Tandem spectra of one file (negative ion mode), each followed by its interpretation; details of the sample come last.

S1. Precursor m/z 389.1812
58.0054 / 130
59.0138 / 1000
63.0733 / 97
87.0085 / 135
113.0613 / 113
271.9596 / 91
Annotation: Composition C18H29O9-; not identified further. RT = 2.2 min CE 30.
Fragment ions: 59.0138 C2H3O2-; 87.0085 C3H3O3-; 113.0613 C6H9O2-

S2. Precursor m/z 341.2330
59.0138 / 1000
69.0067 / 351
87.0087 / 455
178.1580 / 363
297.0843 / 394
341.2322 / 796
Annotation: Composition C19H33O5-; not identified further. RT = 2.2 min CE 30.
Fragment ions: 59.0138 C2H3O2-; 87.0087 C3H3O3-; 341.2322 precursor

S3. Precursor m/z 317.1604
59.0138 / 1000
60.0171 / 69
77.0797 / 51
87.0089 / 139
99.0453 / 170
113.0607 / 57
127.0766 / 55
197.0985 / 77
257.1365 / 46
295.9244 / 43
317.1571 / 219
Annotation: Composition C15H25O7-; not identified further. RT = 2.2 min CE 30.
Fragment ions: 59.0138 C2H3O2-; 87.0089 C3H3O3-; 99.0453 C5H7O2-; 113.0607 C6H9O2-; 127.0766 C7H11O2-; 317.1571 precursor

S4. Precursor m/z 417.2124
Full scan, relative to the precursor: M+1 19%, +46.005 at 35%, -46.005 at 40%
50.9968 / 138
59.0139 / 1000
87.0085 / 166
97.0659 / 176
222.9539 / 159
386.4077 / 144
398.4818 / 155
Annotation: Composition C20H33O9-; not identified further. RT = 2.3 min CE 30.
Fragment ions: 59.0139 C2H3O2-; 87.0085 C3H3O3-; 97.0659 C6H9O-

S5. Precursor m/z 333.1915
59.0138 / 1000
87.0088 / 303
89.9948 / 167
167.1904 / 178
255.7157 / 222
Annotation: Composition C16H29O7-; not identified further. RT = 2.3 min CE 30.
Fragment ions: 59.0138 C2H3O2-; 87.0088 C3H3O3-

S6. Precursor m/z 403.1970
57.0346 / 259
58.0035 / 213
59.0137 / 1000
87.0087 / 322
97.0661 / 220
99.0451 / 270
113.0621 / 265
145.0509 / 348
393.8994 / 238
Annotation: Composition C19H31O9-; not identified further. RT = 2.3 min CE 30.
Fragment ions: 57.0346 C3H5O-; 59.0137 C2H3O2-; 87.0087 C3H3O3-; 97.0661 C6H9O-; 99.0451 C5H7O2-; 145.0509 C6H9O4-

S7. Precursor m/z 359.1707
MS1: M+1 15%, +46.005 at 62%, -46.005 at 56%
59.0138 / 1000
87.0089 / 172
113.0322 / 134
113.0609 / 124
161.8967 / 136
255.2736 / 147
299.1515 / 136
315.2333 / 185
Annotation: Composition C17H27O8-; not identified further. RT = 2.4 min CE 30.
Fragment ions: 59.0138 C2H3O2-; 87.0089 C3H3O3-; 113.0609 C6H9O2-

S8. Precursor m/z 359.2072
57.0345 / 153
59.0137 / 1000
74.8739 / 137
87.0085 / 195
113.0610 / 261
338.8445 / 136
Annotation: Composition C18H31O7-; not identified further. RT = 2.4 min CE 30.
Fragment ions: 57.0345 C3H5O-; 59.0137 C2H3O2-; 87.0085 C3H3O3-; 113.0610 C6H9O2-

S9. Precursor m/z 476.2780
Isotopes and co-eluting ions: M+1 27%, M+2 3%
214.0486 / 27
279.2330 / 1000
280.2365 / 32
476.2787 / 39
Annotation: Likely formula C23H44NO7P ([M-H]-, ion C23H43NO7P-). Likely class: Glycerophospholipids. RT = 2.4 min CE 30.
Fragment ions: 279.2330 C18H31O2-; 476.2787 precursor

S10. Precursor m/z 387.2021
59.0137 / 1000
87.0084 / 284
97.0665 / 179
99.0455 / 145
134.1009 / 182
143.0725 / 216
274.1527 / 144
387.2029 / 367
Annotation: Composition C19H31O8-; not identified further. RT = 2.5 min CE 30.
Fragment ions: 59.0137 C2H3O2-; 87.0084 C3H3O3-; 97.0665 C6H9O-; 99.0455 C5H7O2-; 387.2029 precursor

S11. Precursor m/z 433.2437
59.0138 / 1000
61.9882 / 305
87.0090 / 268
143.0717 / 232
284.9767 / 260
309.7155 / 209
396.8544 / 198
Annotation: Composition C21H37O9-; not identified further. This ion alone may not settle the call. RT = 2.5 min CE 30.
Fragment ions: 59.0138 C2H3O2-; 87.0090 C3H3O3-; 143.0717 C7H11O3-

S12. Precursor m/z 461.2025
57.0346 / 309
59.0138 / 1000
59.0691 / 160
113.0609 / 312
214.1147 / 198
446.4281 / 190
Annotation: Composition C21H33O11-; not identified further. RT = 2.5 min CE 30.
Fragment ions: 57.0346 C3H5O-; 59.0138 C2H3O2-; 113.0609 C6H9O2-

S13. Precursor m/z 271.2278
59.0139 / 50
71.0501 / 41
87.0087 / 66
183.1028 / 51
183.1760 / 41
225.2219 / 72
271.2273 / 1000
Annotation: Composition C16H31O3-; not identified further. RT = 2.7 min CE 30.
Fragment ions: 59.0139 C2H3O2-; 71.0501 C4H7O-; 87.0087 C3H3O3-; 183.1760 C12H23O-; 225.2219 C15H29O-; 271.2273 precursor

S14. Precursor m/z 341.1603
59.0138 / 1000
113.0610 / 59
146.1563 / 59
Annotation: Composition C17H25O7-; not identified further. RT = 2.7 min CE 30.
Fragment ions: 59.0138 C2H3O2-; 113.0610 C6H9O2-

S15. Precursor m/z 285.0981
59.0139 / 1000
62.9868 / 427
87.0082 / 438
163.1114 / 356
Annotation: Composition C13H17O7-; not identified further. RT = 2.8 min CE 30.
Fragment ions: 59.0139 C2H3O2-; 87.0082 C3H3O3-

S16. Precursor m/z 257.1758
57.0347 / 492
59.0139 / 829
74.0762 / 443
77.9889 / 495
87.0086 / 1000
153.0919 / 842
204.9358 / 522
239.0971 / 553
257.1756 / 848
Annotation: Composition C14H25O4-; not identified further. RT = 2.8 min CE 30.
Fragment ions: 57.0347 C3H5O-; 59.0139 C2H3O2-; 87.0086 C3H3O3-; 153.0919 C9H13O2-; 257.1756 precursor

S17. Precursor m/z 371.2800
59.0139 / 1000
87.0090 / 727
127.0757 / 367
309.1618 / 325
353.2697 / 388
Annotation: Composition C21H39O5-; not identified further. RT = 2.8 min CE 30.
Fragment ions: 59.0139 C2H3O2-; 87.0090 C3H3O3-; 127.0757 C7H11O2-; 353.2697 C21H37O4-

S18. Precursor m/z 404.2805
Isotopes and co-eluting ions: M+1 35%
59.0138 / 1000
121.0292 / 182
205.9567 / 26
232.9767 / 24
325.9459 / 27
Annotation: Likely formula C24H39NO4 ([M-H]-, ion C24H38NO4-). RT = 2.8 min CE 30.
Fragment ions: 59.0138 C2H3O2-; 121.0292 C7H5O2-

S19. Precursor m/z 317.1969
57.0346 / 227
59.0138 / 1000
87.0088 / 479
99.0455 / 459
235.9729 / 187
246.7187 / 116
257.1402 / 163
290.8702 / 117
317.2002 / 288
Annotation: Composition C16H29O6-; not identified further. RT = 2.8 min CE 30.
Fragment ions: 57.0346 C3H5O-; 59.0138 C2H3O2-; 87.0088 C3H3O3-; 99.0455 C5H7O2-; 257.1402 C13H21O5-; 317.2002 precursor

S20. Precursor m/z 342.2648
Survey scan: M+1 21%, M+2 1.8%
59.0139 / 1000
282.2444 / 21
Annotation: Composition C19H36NO4-; not identified further. RT = 2.8 min CE 30.
Fragment ions: 59.0139 C2H3O2-

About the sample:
Source: Caenorhabditis elegans
Instrument: Thermo Orbitrap ID-X Tribrid
Preparation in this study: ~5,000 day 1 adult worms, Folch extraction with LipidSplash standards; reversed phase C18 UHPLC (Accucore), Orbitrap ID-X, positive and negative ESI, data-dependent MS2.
Time: day 1 adult
Material: whole worms (day 1 adults)
Medium: NGM plates with OP50, 51 mM NaCl
Method: negative mode lipidomics, C18
Genotype: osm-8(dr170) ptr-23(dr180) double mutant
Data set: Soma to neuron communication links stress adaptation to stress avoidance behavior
